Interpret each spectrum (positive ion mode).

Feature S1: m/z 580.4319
(81.0696,14.77%) (C6H9+),(95.0861,23.49%) (C7H11+),(104.1081,28.42%) (C5H14NO+),(109.0973,15.66%),(111.0643,15.66%),(125.0011,15.21%),(147.1149,14.32%),(153.1257,15.66%),(169.1001,16.11%) (C13H13+),(184.0738,100.00%) (C5H15NO4P+),(185.0782,23.05%),(263.2782,17.44%),(281.0937,21.25%),(284.2855,14.77%),(286.3128,23.72%),(397.3664,36.91%) (C25H49O3+),(398.3684,25.95%),(410.3619,19.91%) (C25H48NO3+),(446.2816,17.00%),(483.1750,15.88%),(576.0281,14.77%),(580.4280,23.94%) (precursor)
Assignment: lysophosphatidylcholine; LPC 22:0; C30H62NO7P; [M+H]+. tR 9.1 min.

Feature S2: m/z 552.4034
(86.0959,14.42%) (C5H12N+),(93.0693,13.54%) (C7H9+),(97.1029,16.59%),(104.1062,26.64%) (C5H14NO+),(119.0853,13.32%) (C9H11+),(120.9648,13.76%),(143.9876,14.42%),(176.0091,16.81%) (C5H7NO4P+),(177.1635,13.76%) (C13H21+),(184.0725,100.00%) (C5H15NO4P+),(231.0830,14.20%),(251.7284,14.62%),(291.2352,13.10%),(319.2159,13.32%),(369.3405,14.20%) (C26H43N+•),(448.2785,15.28%),(475.3072,13.54%),(476.3174,13.98%),(506.3469,13.32%),(507.1882,14.62%),(550.6280,14.62%),(552.3985,22.49%) (precursor)
Assignment: [M+H]+ of LPC 20:0, C28H58NO7P (rule-based lipid annotation). tR 8.2 min.

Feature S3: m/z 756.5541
(184.0739,100.00%) (C5H15NO4P+),(756.5527,14.71%) (precursor)
Assignment: PC 34:3, C42H78NO8P, [M+H]+; phosphatidylcholine by its class-specific fragments. tR 9.1 min.

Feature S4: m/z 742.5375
(65.9690,18.08%),(95.0879,17.60%),(117.0705,16.91%) (C9H9+),(123.0638,17.83%) (C4H11O4+),(132.1034,15.72%),(145.9957,15.03%),(164.0037,23.24%),(184.0735,100.00%) (C5H15NO4P+),(203.1782,15.97%) (C15H23+),(248.2552,16.43%),(253.0672,15.03%),(265.2577,28.39%),(281.0800,15.03%),(313.2771,30.52%) (C22H35N+•),(392.3146,15.26%) (C24H42NO3+),(599.4960,28.64%),(600.5032,22.07%),(601.5139,99.32%),(602.5200,65.48%),(663.4981,25.59%),(664.4980,19.25%),(686.4772,19.71%) (C37H69NO8P+ (loss of C4H8))
Assignment: Ion formula C41H77NO8P+; adduct and structure open. Class: Glycerophospholipids. Confidence 0.99. tR 10.1 min.

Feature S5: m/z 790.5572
(87.0967,6.11%),(89.0574,6.20%),(95.0841,6.11%) (C7H11+),(119.1242,6.87%),(178.1146,6.49%),(184.0740,100.00%),(185.0779,14.60%),(186.1922,6.87%),(227.2013,9.83%) (C14H27O2+),(267.1467,6.59%),(482.5308,9.92%) (C32H68NO+),(510.5578,6.11%) (C34H72NO+),(517.4042,6.01%) (C29H58O5P+),(605.5527,34.64%) (C39H73O4+),(605.6197,7.44%) (C41H81O2+),(605.6275,6.11%),(606.5505,15.37%),(633.3102,6.39%),(645.6246,7.35%),(725.5513,9.83%),(788.5365,9.45%),(788.6013,7.44%)
Assignment: Fragments are those of a phosphatidylserine. Mass fits PS 36:1, C42H80NO10P, as [M+H]+. tR 9.6 min.

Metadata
Instrument: maXis
Sample metadata: run type: medium control
Study: Bicarbonate and Pseudomonas 3D
Repository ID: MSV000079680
